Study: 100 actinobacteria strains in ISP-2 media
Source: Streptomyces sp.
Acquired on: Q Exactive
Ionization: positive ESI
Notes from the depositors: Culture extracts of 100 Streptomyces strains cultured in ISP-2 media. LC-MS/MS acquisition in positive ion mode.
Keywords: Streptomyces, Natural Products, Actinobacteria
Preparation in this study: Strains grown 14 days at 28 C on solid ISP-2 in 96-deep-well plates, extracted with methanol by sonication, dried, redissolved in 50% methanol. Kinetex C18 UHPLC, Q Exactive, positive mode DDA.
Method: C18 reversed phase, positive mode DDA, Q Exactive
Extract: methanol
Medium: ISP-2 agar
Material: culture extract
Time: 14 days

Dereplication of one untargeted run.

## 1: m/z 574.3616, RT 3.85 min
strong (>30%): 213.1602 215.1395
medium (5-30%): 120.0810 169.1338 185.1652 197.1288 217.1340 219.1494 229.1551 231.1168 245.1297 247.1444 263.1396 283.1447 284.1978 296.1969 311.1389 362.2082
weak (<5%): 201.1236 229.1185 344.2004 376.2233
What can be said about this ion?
C30H48N5O6+; most likely C30H47N5O6 as [M+H]+. No structure assigned. Likely class: Polypeptides. (p = 0.94).
Assigned peaks: 376.2233 = C20H30N3O4+ | 362.2082 = C19H28N3O4+ | 311.1389 = C18H19N2O3+ | 296.1969 = C15H26N3O3+ | 284.1978 = C14H26N3O3+ | 283.1447 = C17H19N2O2+ | 263.1396 = C14H19N2O3+ | 247.1444 = C14H19N2O2+ | 245.1297 = C14H17N2O2+ | 231.1168 = C18H15+ | 229.1551 = C11H21N2O3+ | 229.1185 = C10H17N2O4+ | 219.1494 = C13H19N2O+ | 217.1340 = C13H17N2O+ | 215.1395 = C10H19N2O3+ | 213.1602 = C11H21N2O2+ | 201.1236 = C9H17N2O3+ | 197.1288 = C10H17N2O2+ | 185.1652 = C10H21N2O+ | 169.1338 = C9H17N2O+ | 120.0810 = C8H10N+

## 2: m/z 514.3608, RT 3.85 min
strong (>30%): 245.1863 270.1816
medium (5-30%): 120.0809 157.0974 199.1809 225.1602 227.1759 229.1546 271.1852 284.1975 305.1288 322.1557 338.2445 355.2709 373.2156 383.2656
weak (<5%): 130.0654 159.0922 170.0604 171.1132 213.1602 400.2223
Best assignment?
C25H48N5O6+; most likely C25H47N5O6 as [M+H]+. No structure assigned. (p = 0.98).
Assigned peaks: 383.2656 = C19H35N4O4+ | 355.2709 = C18H35N4O3+ | 338.2445 = C18H32N3O3+ | 284.1975 = C14H26N3O3+ | 270.1816 = C13H24N3O3+ | 245.1863 = C12H25N2O3+ | 229.1546 = C11H21N2O3+ | 227.1759 = C12H23N2O2+ | 225.1602 = C12H21N2O2+ | 213.1602 = C11H21N2O2+ | 199.1809 = C11H23N2O+ | 171.1132 = C8H15N2O2+ | 170.0604 = C11H8NO+ | 159.0922 = C10H11N2+ | 157.0974 = C7H13N2O2+ | 130.0654 = C9H8N+ | 120.0809 = C8H10N+

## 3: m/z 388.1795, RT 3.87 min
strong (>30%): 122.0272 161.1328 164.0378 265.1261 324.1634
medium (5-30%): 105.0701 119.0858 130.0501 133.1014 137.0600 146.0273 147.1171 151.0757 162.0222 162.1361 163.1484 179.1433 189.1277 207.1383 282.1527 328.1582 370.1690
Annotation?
C18H30NO6S+; most likely C18H29NO6S as [M+H]+. No structure assigned. Likely class: Carboxylic acids and derivatives. (p = 0.98).
Assigned peaks: 370.1690 = C18H28NO5S+ | 328.1582 = C16H26NO4S+ | 324.1634 = C17H26NO3S+ | 282.1527 = C15H24NO2S+ | 265.1261 = C15H21O2S+ | 207.1383 = C13H19O2+ | 189.1277 = C13H17O+ | 179.1433 = C12H19O+ | 164.0378 = C5H10NO3S+ | 163.1484 = C12H19+ | 162.0222 = C5H8NO3S+ | 161.1328 = C12H17+ | 151.0757 = C9H11O2+ | 147.1171 = C11H15+ | 146.0273 = C5H8NO2S+ | 137.0600 = C8H9O2+ | 133.1014 = C10H13+ | 130.0501 = C5H8NO3+ | 122.0272 = C3H8NO2S+ | 119.0858 = C9H11+ | 105.0701 = C8H9+

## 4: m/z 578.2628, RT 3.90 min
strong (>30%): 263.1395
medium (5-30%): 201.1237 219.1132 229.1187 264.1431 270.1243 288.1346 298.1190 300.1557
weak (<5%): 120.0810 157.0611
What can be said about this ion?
No annotation.

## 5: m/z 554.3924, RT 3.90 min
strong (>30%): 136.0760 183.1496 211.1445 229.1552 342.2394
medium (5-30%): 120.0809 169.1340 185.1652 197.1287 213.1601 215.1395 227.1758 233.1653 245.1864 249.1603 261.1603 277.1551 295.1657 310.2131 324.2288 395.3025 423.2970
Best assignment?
C28H52N5O6+; most likely C28H51N5O6 as [M+H]+. No structure assigned. (p = 0.94).
Assigned peaks: 423.2970 = C22H39N4O4+ | 395.3025 = C21H39N4O3+ | 342.2394 = C17H32N3O4+ | 324.2288 = C17H30N3O3+ | 310.2131 = C16H28N3O3+ | 295.1657 = C15H23N2O4+ | 277.1551 = C15H21N2O3+ | 261.1603 = C15H21N2O2+ | 249.1603 = C14H21N2O2+ | 245.1864 = C12H25N2O3+ | 233.1653 = C14H21N2O+ | 229.1552 = C11H21N2O3+ | 227.1758 = C12H23N2O2+ | 215.1395 = C10H19N2O3+ | 213.1601 = C11H21N2O2+ | 211.1445 = C11H19N2O2+ | 197.1287 = C10H17N2O2+ | 185.1652 = C10H21N2O+ | 183.1496 = C10H19N2O+ | 169.1340 = C9H17N2O+ | 136.0760 = C8H10NO+ | 120.0809 = C8H10N+

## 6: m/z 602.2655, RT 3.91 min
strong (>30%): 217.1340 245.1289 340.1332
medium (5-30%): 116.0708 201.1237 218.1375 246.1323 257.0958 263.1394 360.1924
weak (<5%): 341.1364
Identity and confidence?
C29H40N5O7S+; most likely C29H39N5O7S as [M+H]+. No structure assigned. (p = 0.99).
Assigned peaks: 340.1332 = C15H22N3O4S+ | 263.1394 = C14H19N2O3+ | 245.1289 = C14H17N2O2+ | 217.1340 = C13H17N2O+ | 201.1237 = C9H17N2O3+ | 116.0708 = C5H10NO2+
Candidates for C29H39N5O7S [M+H]+, with the chance of each: CSCCC(NC(=O)C1CCC(=O)N1)C(=O)N1CCCC1C(=O)NC(Cc1ccccc1)C(=O)N1CCCC1C(=O)O (in silico): 0.22 | other: 0.78

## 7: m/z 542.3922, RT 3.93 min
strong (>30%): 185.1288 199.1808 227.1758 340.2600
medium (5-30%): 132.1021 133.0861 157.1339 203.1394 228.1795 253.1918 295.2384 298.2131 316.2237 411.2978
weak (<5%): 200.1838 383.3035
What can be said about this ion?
C27H52N5O6+; most likely C27H51N5O6 as [M+H]+. No structure assigned. Likely class: Carboxylic acids and derivatives. (p = 0.97).
Assigned peaks: 411.2978 = C21H39N4O4+ | 340.2600 = C18H34N3O3+ | 316.2237 = C15H30N3O4+ | 298.2131 = C15H28N3O3+ | 295.2384 = C17H31N2O2+ | 253.1918 = C14H25N2O2+ | 227.1758 = C12H23N2O2+ | 203.1394 = C9H19N2O3+ | 199.1808 = C11H23N2O+ | 185.1288 = C9H17N2O2+ | 157.1339 = C8H17N2O+ | 132.1021 = C6H14NO2+

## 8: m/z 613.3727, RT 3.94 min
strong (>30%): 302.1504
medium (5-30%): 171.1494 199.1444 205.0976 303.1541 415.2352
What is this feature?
Unknown.

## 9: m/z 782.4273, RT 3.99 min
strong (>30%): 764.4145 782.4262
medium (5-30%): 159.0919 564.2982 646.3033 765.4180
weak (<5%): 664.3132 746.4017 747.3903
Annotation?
Not annotated.

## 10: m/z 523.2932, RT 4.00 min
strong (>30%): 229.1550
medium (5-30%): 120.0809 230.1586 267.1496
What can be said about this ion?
The ion is C29H39N4O5+. (p = 0.99).
Assigned peaks: 267.1496 = C17H19N2O+ | 229.1550 = C11H21N2O3+ | 120.0809 = C8H10N+

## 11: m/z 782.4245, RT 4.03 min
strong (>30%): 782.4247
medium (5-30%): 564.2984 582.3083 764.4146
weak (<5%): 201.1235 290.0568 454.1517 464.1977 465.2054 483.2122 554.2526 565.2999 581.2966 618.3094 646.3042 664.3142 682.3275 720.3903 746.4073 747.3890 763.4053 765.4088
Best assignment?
Unknown.

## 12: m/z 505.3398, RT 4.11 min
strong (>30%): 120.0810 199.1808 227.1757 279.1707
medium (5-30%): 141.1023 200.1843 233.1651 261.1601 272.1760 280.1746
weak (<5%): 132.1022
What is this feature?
C27H45N4O5+; most likely C27H44N4O5 as [M+H]+. No structure assigned. Likely class: Polypeptides. (p = 0.99).
Assigned peaks: 279.1707 = C15H23N2O3+ | 272.1760 = C16H22N3O+ | 261.1601 = C15H21N2O2+ | 233.1651 = C14H21N2O+ | 227.1757 = C12H23N2O2+ | 199.1808 = C11H23N2O+ | 141.1023 = C7H13N2O+ | 132.1022 = C6H14NO2+ | 120.0810 = C8H10N+
